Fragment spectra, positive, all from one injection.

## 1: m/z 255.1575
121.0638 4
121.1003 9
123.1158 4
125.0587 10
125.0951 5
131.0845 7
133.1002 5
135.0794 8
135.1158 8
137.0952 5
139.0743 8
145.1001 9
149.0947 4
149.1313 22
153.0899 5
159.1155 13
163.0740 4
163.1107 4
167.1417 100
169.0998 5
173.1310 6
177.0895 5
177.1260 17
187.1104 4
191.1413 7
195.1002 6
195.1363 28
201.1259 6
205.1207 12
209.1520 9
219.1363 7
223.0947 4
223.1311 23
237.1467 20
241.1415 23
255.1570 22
Ion formula C14H23O4+; adduct and structure open. Confidence 1.00. Retention 441 s.
Annotated peaks: 121.0638 C8H9O+; 121.1003 C9H13+; 125.0587 C7H9O2+; 125.0951 C8H13O+; 131.0845 C10H11+; 133.1002 C10H13+; 135.0794 C9H11O+; 135.1158 C10H15+; 137.0952 C9H13O+; 139.0743 C8H11O2+; 145.1001 C11H13+; 149.0947 C10H13O+; 149.1313 C11H17+; 153.0899 C9H13O2+; 159.1155 C12H15+ loss of C2H8O4; 163.1107 C11H15O+ loss of C3H8O3; 167.1417 C11H19O+ loss of C3H4O3; 169.0998 C13H13+ loss of CH10O4; 173.1310 C13H17+ loss of CH6O4; 177.0895 C11H13O2+ loss of C3H10O2; 177.1260 C12H17O+ loss of C2H6O3; 187.1104 C13H15O+ loss of CH8O3; 191.1413 C13H19O+ loss of CH2O2 + H2O; 195.1002 C11H15O3+ loss of C3H8O; 195.1363 C12H19O2+ loss of C2H4O2; 201.1259 C14H17O+ loss of 3 H2O; 205.1207 C13H17O2+ loss of CH6O2; 209.1520 C13H21O2+ loss of CH2O2; 219.1363 C14H19O2+ loss of 2 H2O; 223.1311 C13H19O3+ loss of CH4O; 237.1467 C14H21O3+ loss of H2O; 241.1415 C13H21O4+ loss of CH2; 255.1570 precursor

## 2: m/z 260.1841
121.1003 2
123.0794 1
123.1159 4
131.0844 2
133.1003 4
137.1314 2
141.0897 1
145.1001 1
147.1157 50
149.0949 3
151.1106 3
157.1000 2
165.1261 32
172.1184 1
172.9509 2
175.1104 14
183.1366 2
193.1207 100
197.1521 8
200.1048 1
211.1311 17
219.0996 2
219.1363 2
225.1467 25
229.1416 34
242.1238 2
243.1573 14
Ion formula C13H26NO4+; adduct and structure open. Confidence 1.00. Retention 441 s.
Annotated peaks: 147.1157 C11H15+; 165.1261 C11H17O+ loss of C2H9NO3; 175.1104 C12H15O+ loss of CH11NO3; 193.1207 C12H17O2+ loss of CH9NO2; 197.1521 C12H21O2+ loss of CH5NO2; 211.1311 C12H19O3+ loss of CH7NO; 225.1467 C13H21O3+ loss of H2O + NH3; 229.1416 C12H21O4+ loss of CH5N; 243.1573 C13H23O4+ loss of NH3

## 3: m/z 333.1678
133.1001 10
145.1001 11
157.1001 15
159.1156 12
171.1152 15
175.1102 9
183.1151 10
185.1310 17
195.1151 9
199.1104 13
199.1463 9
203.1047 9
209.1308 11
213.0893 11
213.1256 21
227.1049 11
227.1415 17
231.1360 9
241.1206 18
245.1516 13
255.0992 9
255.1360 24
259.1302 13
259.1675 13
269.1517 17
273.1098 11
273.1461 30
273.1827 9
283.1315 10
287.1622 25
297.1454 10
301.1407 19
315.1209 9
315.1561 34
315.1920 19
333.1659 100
Ion formula C19H25O5+; adduct and structure open. Confidence 1.00. Retention 443 s.
Annotated peaks: 133.1001 C10H13+; 145.1001 C11H13+; 157.1001 C12H13+; 159.1156 C12H15+; 171.1152 C13H15+; 175.1102 C12H15O+; 183.1151 C14H15+; 185.1310 C14H17+; 195.1151 C15H15+; 199.1104 C14H15O+; 199.1463 C15H19+; 203.1047 C13H15O2+; 209.1308 C16H17+; 213.0893 C14H13O2+; 213.1256 C15H17O+; 227.1049 C15H15O2+; 227.1415 C16H19O+; 231.1360 C15H19O2+; 241.1206 C16H17O2+ loss of C3H8O3; 245.1516 C16H21O2+ loss of C3H4O3; 255.0992 C16H15O3+ loss of C3H10O2; 255.1360 C17H19O2+ loss of C2H6O3; 259.1302 C16H19O3+ loss of C3H6O2; 259.1675 C17H23O2+ loss of C2H2O3; 269.1517 C18H21O2+ loss of CH2O2 + H2O; 273.1098 C16H17O4+ loss of C3H8O; 273.1461 C17H21O3+ loss of C2H4O2; 283.1315 C18H19O3+ loss of CH6O2; 287.1622 C18H23O3+ loss of CH2O2; 297.1454 C19H21O3+ loss of 2 H2O; 301.1407 C18H21O4+ loss of CH4O; 315.1561 C19H23O4+ loss of H2O; 333.1659 precursor

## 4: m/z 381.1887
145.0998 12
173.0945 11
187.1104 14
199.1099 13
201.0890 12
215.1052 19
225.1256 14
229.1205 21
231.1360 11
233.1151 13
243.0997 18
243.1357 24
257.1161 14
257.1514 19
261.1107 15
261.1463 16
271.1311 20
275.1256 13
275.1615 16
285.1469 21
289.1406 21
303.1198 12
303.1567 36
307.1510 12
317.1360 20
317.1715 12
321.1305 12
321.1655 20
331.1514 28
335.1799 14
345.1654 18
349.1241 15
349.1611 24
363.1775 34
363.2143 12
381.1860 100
Likely formula C20H28O7 ([M+H]+, ion C20H29O7+). Confidence 0.87. Retention 444 s.
Annotated peaks: 145.0998 C11H13+; 173.0945 C12H13O+; 187.1104 C13H15O+; 199.1099 C14H15O+; 201.0890 C13H13O2+; 215.1052 C14H15O2+; 229.1205 C15H17O2+; 231.1360 C15H19O2+; 233.1151 C14H17O3+; 243.1357 C16H19O2+; 257.1514 C17H21O2+; 261.1107 C15H17O4+; 261.1463 C16H21O3+; 271.1311 C17H19O3+; 275.1256 C16H19O4+; 275.1615 C17H23O3+; 285.1469 C18H21O3+ loss of C2H8O4; 289.1406 C17H21O4+ loss of C3H8O3; 303.1198 C17H19O5+ loss of C3H10O2; 303.1567 C18H23O4+ loss of C2H6O3; 307.1510 C17H23O5+ loss of C3H6O2; 317.1360 C18H21O5+ loss of C2H8O2; 317.1715 C19H25O4+ loss of CH2O2 + H2O; 321.1305 C17H21O6+ loss of C3H8O; 331.1514 C19H23O5+ loss of CH6O2; 349.1611 C19H25O6+ loss of CH4O; 363.1775 C20H27O6+ loss of H2O; 381.1860 precursor

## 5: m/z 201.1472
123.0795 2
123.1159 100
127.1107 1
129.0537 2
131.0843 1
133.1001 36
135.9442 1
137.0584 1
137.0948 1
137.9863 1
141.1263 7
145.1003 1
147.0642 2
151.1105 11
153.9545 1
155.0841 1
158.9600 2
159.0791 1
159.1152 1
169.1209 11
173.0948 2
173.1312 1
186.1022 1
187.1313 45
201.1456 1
Likely formula C11H20O3 ([M+H]+, ion C11H21O3+). Confidence 0.97. Retention 444 s.
Annotated peaks: 123.1159 C9H15+ loss of C2H6O3; 133.1001 C10H13+ loss of CH8O3; 141.1263 C9H17O+ loss of C2H4O2; 151.1105 C10H15O+ loss of CH6O2; 169.1209 C10H17O2+ loss of CH4O; 187.1313 C10H19O3+ loss of CH2; 201.1456 precursor

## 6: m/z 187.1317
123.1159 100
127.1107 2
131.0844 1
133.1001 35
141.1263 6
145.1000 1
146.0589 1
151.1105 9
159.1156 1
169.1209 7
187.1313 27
Ion formula C10H19O3+; adduct and structure open. Confidence 1.00. Retention 445 s.
Annotated peaks: 123.1159 C9H15+ loss of CH2O2 + H2O; 133.1001 C10H13+ loss of 3 H2O; 141.1263 C9H17O+ loss of CH2O2; 151.1105 C10H15O+ loss of 2 H2O; 169.1209 C10H17O2+ loss of H2O; 187.1313 precursor

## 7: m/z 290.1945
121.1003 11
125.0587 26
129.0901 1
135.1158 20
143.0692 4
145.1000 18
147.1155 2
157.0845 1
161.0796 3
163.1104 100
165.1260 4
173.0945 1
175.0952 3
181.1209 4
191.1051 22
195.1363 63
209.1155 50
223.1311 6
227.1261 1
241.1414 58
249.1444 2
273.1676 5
Likely formula C14H24O5 ([M+NH4]+, ion C14H28NO5+). Confidence 0.98. Retention 445 s.
Possible structures for C14H24O5 [M+NH4]+ (probability): dimethyl 6-oxododecanedioate, COC(=O)CCCCCC(=O)CCCCC(=O)OC: 0.10; not listed: 0.90
Annotated peaks: 121.1003 C9H13+; 125.0587 C7H9O2+; 135.1158 C10H15+; 143.0692 C7H11O3+; 145.1000 C11H13+; 163.1104 C11H15O+; 181.1209 C11H17O2+; 191.1051 C12H15O2+ loss of C2H13NO3; 195.1363 C12H19O2+ loss of C2H9NO3; 209.1155 C12H17O3+ loss of C2H11NO2; 223.1311 C13H19O3+ loss of CH9NO2; 241.1414 C13H21O4+ loss of CH7NO; 273.1676 C14H25O5+ loss of NH3

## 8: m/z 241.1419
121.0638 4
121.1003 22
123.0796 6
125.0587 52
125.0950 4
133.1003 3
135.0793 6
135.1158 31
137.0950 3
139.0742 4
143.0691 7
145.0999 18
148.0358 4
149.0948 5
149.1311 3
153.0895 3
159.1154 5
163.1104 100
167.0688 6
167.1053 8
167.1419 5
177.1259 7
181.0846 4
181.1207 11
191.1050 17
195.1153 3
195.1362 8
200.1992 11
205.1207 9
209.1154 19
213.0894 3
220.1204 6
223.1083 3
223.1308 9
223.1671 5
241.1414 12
Ion formula C13H21O4+; adduct and structure open. Confidence 1.00. Retention 445 s.
Annotated peaks: 121.1003 C9H13+; 123.0796 C8H11O+; 125.0587 C7H9O2+; 135.0793 C9H11O+; 135.1158 C10H15+; 143.0691 C7H11O3+ loss of C6H10O; 145.0999 C11H13+ loss of C2H8O4; 149.0948 C10H13O+ loss of C3H8O3; 159.1154 C12H15+ loss of CH6O4; 163.1104 C11H15O+ loss of C2H6O3; 167.0688 C9H11O3+ loss of C4H10O; 167.1053 C10H15O2+ loss of C3H6O2; 167.1419 C11H19O+ loss of C2H2O3; 177.1259 C12H17O+ loss of CH2O2 + H2O; 181.1207 C11H17O2+ loss of C2H4O2; 191.1050 C12H15O2+ loss of CH6O2; 195.1362 C12H19O2+ loss of CH2O2; 205.1207 C13H17O2+ loss of 2 H2O; 209.1154 C12H17O3+ loss of CH4O; 223.1308 C13H19O3+ loss of H2O; 241.1414 precursor

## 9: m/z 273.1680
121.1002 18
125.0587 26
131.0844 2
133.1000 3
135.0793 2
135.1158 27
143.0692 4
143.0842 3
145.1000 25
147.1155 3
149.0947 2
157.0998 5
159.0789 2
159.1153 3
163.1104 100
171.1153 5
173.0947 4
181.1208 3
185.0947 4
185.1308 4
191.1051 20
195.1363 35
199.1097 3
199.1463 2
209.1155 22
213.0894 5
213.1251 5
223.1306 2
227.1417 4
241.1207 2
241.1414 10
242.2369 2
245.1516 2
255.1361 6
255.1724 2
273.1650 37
Likely formula C14H24O5 ([M+H]+, ion C14H25O5+). Confidence 0.92. Retention 446 s.
Annotated peaks: 121.1002 C9H13+; 125.0587 C7H9O2+; 135.1158 C10H15+; 143.0692 C7H11O3+; 145.1000 C11H13+; 157.0998 C12H13+; 163.1104 C11H15O+; 171.1153 C13H15+; 173.0947 C12H13O+; 191.1051 C12H15O2+ loss of C2H10O3; 195.1363 C12H19O2+ loss of C2H6O3; 209.1155 C12H17O3+ loss of C2H8O2; 241.1414 C13H21O4+ loss of CH4O; 273.1650 precursor

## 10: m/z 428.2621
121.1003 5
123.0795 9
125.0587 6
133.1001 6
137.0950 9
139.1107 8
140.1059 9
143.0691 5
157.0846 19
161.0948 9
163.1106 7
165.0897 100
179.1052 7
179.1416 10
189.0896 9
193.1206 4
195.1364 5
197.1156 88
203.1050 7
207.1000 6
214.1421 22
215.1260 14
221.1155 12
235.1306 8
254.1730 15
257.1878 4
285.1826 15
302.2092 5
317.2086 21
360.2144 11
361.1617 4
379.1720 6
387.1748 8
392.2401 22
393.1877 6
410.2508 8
Likely formula C22H37NO7 ([M+H]+, ion C22H38NO7+). Confidence 0.83. Retention 447 s.
Annotated peaks: 121.1003 C9H13+; 123.0795 C8H11O+; 125.0587 C7H9O2+; 133.1001 C10H13+; 137.0950 C9H13O+; 139.1107 C9H15O+; 140.1059 C8H14NO+; 143.0691 C7H11O3+; 157.0846 C8H13O3+; 161.0948 C11H13O+; 163.1106 C11H15O+; 165.0897 C10H13O2+; 179.1052 C11H15O2+; 179.1416 C12H19O+; 189.0896 C12H13O2+; 193.1206 C12H17O2+; 195.1364 C12H19O2+; 197.1156 C11H17O3+; 203.1050 C13H15O2+; 207.1000 C12H15O3+; 214.1421 C11H20NO3+; 215.1260 C11H19O4+; 221.1155 C13H17O3+; 235.1306 C14H19O3+; 254.1730 C14H24NO3+; 285.1826 C19H25O2+; 302.2092 C19H28NO2+; 317.2086 C20H29O3+; 360.2144 C21H30NO4+ loss of CH8O3; 392.2401 C22H34NO5+ loss of 2 H2O; 410.2508 C22H36NO6+ loss of H2O

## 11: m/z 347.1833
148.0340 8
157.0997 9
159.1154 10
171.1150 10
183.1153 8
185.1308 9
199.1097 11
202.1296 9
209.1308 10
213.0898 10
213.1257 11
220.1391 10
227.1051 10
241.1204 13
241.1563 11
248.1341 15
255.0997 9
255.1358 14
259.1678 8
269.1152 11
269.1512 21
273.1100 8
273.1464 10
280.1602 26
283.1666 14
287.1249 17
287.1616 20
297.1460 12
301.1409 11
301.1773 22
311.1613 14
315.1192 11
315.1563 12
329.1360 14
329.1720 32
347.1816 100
Ion formula C20H27O5+; adduct and structure open. Confidence 1.00. Retention 449 s.
Annotated peaks: 157.0997 C12H13+; 159.1154 C12H15+; 171.1150 C13H15+; 183.1153 C14H15+; 185.1308 C14H17+; 199.1097 C14H15O+; 209.1308 C16H17+; 213.0898 C14H13O2+; 213.1257 C15H17O+; 227.1051 C15H15O2+; 241.1204 C16H17O2+; 241.1563 C17H21O+; 255.1358 C17H19O2+ loss of C3H8O3; 259.1678 C17H23O2+ loss of C3H4O3; 269.1152 C17H17O3+ loss of C3H10O2; 269.1512 C18H21O2+ loss of C2H6O3; 273.1100 C16H17O4+ loss of C4H10O; 273.1464 C17H21O3+ loss of C3H6O2; 283.1666 C19H23O2+ loss of CH2O2 + H2O; 287.1249 C17H19O4+ loss of C3H8O; 287.1616 C18H23O3+ loss of C2H4O2; 297.1460 C19H21O3+ loss of CH6O2; 301.1409 C18H21O4+ loss of C2H6O; 301.1773 C19H25O3+ loss of CH2O2; 311.1613 C20H23O3+ loss of 2 H2O; 315.1563 C19H23O4+ loss of CH4O; 329.1720 C20H25O4+ loss of H2O; 347.1816 precursor

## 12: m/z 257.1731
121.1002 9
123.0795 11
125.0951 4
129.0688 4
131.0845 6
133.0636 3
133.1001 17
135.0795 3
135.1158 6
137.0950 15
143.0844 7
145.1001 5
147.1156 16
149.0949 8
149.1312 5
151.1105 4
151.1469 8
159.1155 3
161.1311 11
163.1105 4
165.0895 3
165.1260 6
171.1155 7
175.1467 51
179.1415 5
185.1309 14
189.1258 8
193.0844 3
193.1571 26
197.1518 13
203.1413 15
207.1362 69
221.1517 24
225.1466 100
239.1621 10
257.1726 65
Ion formula C14H25O4+; adduct and structure open. Confidence 1.00. Retention 449 s.
Annotated peaks: 121.1002 C9H13+; 123.0795 C8H11O+; 125.0951 C8H13O+; 131.0845 C10H11+; 133.1001 C10H13+; 135.1158 C10H15+; 137.0950 C9H13O+; 143.0844 C11H11+; 145.1001 C11H13+; 147.1156 C11H15+; 149.1312 C11H17+; 151.1105 C10H15O+; 151.1469 C11H19+; 161.1311 C12H17+ loss of C2H8O4; 163.1105 C11H15O+ loss of C3H10O3; 165.1260 C11H17O+ loss of C3H8O3; 171.1155 C13H15+ loss of CH10O4; 175.1467 C13H19+ loss of CH6O4; 179.1415 C12H19O+ loss of C2H6O3; 185.1309 C14H17+ loss of H8O4; 189.1258 C13H17O+ loss of CH8O3; 193.1571 C13H21O+ loss of CH2O2 + H2O; 197.1518 C12H21O2+ loss of C2H4O2; 203.1413 C14H19O+ loss of 3 H2O; 207.1362 C13H19O2+ loss of CH6O2; 221.1517 C14H21O2+ loss of 2 H2O; 225.1466 C13H21O3+ loss of CH4O; 239.1621 C14H23O3+ loss of H2O; 257.1726 precursor

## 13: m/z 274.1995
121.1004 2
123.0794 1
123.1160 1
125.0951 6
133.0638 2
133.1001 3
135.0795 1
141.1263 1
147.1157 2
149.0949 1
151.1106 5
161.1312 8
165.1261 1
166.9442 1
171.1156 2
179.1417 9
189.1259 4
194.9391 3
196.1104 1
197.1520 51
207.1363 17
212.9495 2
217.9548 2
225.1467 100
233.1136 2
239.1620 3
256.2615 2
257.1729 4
Likely formula C14H24O4 ([M+NH4]+, ion C14H28NO4+). Confidence 0.96. Retention 451 s.
Annotated peaks: 125.0951 C8H13O+; 161.1312 C12H17+; 179.1417 C12H19O+ loss of C2H9NO3; 197.1520 C12H21O2+ loss of C2H7NO2; 207.1363 C13H19O2+ loss of CH9NO2; 225.1467 C13H21O3+ loss of CH7NO

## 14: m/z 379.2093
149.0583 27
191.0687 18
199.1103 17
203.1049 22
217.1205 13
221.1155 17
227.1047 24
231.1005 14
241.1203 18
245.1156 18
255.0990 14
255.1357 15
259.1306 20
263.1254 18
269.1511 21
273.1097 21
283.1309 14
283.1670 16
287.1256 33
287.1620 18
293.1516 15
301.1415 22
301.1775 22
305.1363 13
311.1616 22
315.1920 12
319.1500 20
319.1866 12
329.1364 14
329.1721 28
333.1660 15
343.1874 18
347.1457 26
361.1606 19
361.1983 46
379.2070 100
Ion formula C21H31O6+; adduct and structure open. Confidence 0.99. Retention 454 s.
Annotated peaks: 149.0583 C9H9O2+; 191.0687 C11H11O3+; 199.1103 C14H15O+; 203.1049 C13H15O2+; 217.1205 C14H17O2+; 221.1155 C13H17O3+; 231.1005 C14H15O3+; 245.1156 C15H17O3+; 259.1306 C16H19O3+; 263.1254 C15H19O4+; 269.1511 C18H21O2+; 283.1309 C18H19O3+ loss of C3H12O3; 283.1670 C19H23O2+ loss of C2H8O4; 287.1620 C18H23O3+ loss of C3H8O3; 293.1516 C20H21O2+ loss of CH10O4; 301.1415 C18H21O4+ loss of C3H10O2; 301.1775 C19H25O3+ loss of C2H6O3; 305.1363 C17H21O5+ loss of C4H10O; 311.1616 C20H23O3+ loss of CH8O3; 315.1920 C20H27O3+ loss of CH2O2 + H2O; 329.1721 C20H25O4+ loss of CH6O2; 343.1874 C21H27O4+ loss of 2 H2O; 361.1983 C21H29O5+ loss of H2O; 379.2070 precursor

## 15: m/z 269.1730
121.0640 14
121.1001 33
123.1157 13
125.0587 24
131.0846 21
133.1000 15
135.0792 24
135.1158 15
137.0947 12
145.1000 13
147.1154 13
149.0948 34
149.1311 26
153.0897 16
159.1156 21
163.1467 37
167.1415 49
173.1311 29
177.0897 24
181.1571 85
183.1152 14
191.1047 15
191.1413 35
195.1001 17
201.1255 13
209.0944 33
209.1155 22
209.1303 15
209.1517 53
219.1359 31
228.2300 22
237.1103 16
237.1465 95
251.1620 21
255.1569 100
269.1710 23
Ion formula C15H25O4+; adduct and structure open. Confidence 1.00. Retention 461 s.
Annotated peaks: 121.0640 C8H9O+; 121.1001 C9H13+; 123.1157 C9H15+; 125.0587 C7H9O2+; 131.0846 C10H11+; 133.1000 C10H13+; 135.0792 C9H11O+; 135.1158 C10H15+; 137.0947 C9H13O+; 145.1000 C11H13+; 147.1154 C11H15+; 149.0948 C10H13O+; 149.1311 C11H17+; 153.0897 C9H13O2+; 159.1156 C12H15+; 163.1467 C12H19+; 167.1415 C11H19O+; 173.1311 C13H17+ loss of C2H8O4; 181.1571 C12H21O+ loss of C3H4O3; 183.1152 C14H15+ loss of CH10O4; 191.1047 C12H15O2+ loss of C3H10O2; 191.1413 C13H19O+ loss of C2H6O3; 195.1001 C11H15O3+ loss of C4H10O; 201.1255 C14H17O+ loss of CH8O3; 209.1155 C12H17O3+ loss of C3H8O; 209.1517 C13H21O2+ loss of C2H4O2; 219.1359 C14H19O2+ loss of CH6O2; 237.1465 C14H21O3+ loss of CH4O; 251.1620 C15H23O3+ loss of H2O; 255.1569 C14H23O4+ loss of CH2; 269.1710 precursor

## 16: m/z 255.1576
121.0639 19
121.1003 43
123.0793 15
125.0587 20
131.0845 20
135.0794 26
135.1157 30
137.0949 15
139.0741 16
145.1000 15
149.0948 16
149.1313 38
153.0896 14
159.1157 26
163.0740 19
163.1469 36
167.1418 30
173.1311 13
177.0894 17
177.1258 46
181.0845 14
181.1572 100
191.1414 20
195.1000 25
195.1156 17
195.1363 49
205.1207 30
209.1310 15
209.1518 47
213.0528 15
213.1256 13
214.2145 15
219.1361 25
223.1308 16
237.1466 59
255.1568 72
Ion formula C14H23O4+; adduct and structure open. Confidence 1.00. May be an in-source fragment of scan 15. Retention 463 s.
Annotated peaks: 121.0639 C8H9O+; 121.1003 C9H13+; 123.0793 C8H11O+; 125.0587 C7H9O2+; 131.0845 C10H11+; 135.0794 C9H11O+; 135.1157 C10H15+; 137.0949 C9H13O+; 139.0741 C8H11O2+; 145.1000 C11H13+; 149.0948 C10H13O+; 149.1313 C11H17+; 153.0896 C9H13O2+; 159.1157 C12H15+ loss of C2H8O4; 163.1469 C12H19+ loss of C2H4O4; 167.1418 C11H19O+ loss of C3H4O3; 173.1311 C13H17+ loss of CH6O4; 177.0894 C11H13O2+ loss of C3H10O2; 177.1258 C12H17O+ loss of C2H6O3; 181.0845 C10H13O3+ loss of C4H10O; 181.1572 C12H21O+ loss of C2H2O3; 191.1414 C13H19O+ loss of CH2O2 + H2O; 195.1000 C11H15O3+ loss of C3H8O; 195.1363 C12H19O2+ loss of C2H4O2; 205.1207 C13H17O2+ loss of CH6O2; 209.1518 C13H21O2+ loss of CH2O2; 219.1361 C14H19O2+ loss of 2 H2O; 223.1308 C13H19O3+ loss of CH4O; 237.1466 C14H21O3+ loss of H2O; 255.1568 precursor

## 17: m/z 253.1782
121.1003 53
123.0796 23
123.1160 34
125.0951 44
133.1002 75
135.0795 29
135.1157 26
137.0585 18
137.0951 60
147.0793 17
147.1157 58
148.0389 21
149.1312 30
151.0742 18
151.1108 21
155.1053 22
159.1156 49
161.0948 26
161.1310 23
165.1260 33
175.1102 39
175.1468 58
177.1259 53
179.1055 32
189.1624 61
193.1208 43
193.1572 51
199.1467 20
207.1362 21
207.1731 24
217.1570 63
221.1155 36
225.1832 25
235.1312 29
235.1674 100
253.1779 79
Ion formula C15H25O3+; adduct and structure open. Confidence 1.00. Retention 465 s.
Annotated peaks: 121.1003 C9H13+; 123.0796 C8H11O+; 123.1160 C9H15+; 125.0951 C8H13O+; 133.1002 C10H13+; 135.0795 C9H11O+; 135.1157 C10H15+; 137.0585 C8H9O2+; 137.0951 C9H13O+; 147.1157 C11H15+; 149.1312 C11H17+; 151.0742 C9H11O2+; 151.1108 C10H15O+; 155.1053 C9H15O2+ loss of C6H10O; 159.1156 C12H15+ loss of C3H10O3; 161.1310 C12H17+ loss of C3H8O3; 165.1260 C11H17O+ loss of C4H8O2; 175.1102 C12H15O+ loss of C3H10O2; 175.1468 C13H19+ loss of C2H6O3; 177.1259 C12H17O+ loss of C3H8O2; 179.1055 C11H15O2+ loss of C4H10O; 189.1624 C14H21+ loss of CH2O2 + H2O; 193.1208 C12H17O2+ loss of C3H8O; 193.1572 C13H21O+ loss of C2H4O2; 199.1467 C15H19+ loss of 3 H2O; 207.1362 C13H19O2+ loss of C2H6O; 207.1731 C14H23O+ loss of CH2O2; 217.1570 C15H21O+ loss of 2 H2O; 225.1832 C14H25O2+ loss of CO; 235.1674 C15H23O2+ loss of H2O; 253.1779 precursor

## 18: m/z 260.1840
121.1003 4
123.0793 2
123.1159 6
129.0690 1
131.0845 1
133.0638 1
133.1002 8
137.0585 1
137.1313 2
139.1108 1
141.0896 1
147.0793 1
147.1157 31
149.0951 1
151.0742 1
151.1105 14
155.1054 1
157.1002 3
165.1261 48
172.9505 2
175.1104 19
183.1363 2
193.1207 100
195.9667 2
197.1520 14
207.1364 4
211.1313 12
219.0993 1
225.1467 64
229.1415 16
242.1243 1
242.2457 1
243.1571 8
Ion formula C13H26NO4+; adduct and structure open. Confidence 1.00. Retention 465 s.
Annotated peaks: 123.1159 C9H15+; 133.1002 C10H13+; 147.1157 C11H15+; 151.1105 C10H15O+; 165.1261 C11H17O+ loss of C2H9NO3; 175.1104 C12H15O+ loss of CH11NO3; 193.1207 C12H17O2+ loss of CH9NO2; 197.1520 C12H21O2+ loss of CH5NO2; 207.1364 C13H19O2+ loss of 2 H2O + NH3; 211.1313 C12H19O3+ loss of CH7NO; 225.1467 C13H21O3+ loss of H2O + NH3; 229.1415 C12H21O4+ loss of CH5N; 243.1571 C13H23O4+ loss of NH3

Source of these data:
Listed for the study as a whole: Synechococcus, environmental samples
MS platform: Orbitrap Fusion
Study design: Interlaboratory comparison of LC-MS analysis of marine dissolved organic matter and algal extracts. Samples include an algal extract, a marine DOM sample and dilutions of the algal extract in the marine DOM matrix, measured in positive mode.
Preparation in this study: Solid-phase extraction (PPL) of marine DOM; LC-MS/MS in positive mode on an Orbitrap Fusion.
Material: marine DOM (PPL extract)
Method: positive mode MS2, Orbitrap Fusion
Project: DOM Interlab-LCMS 2021 - lab20
MassIVE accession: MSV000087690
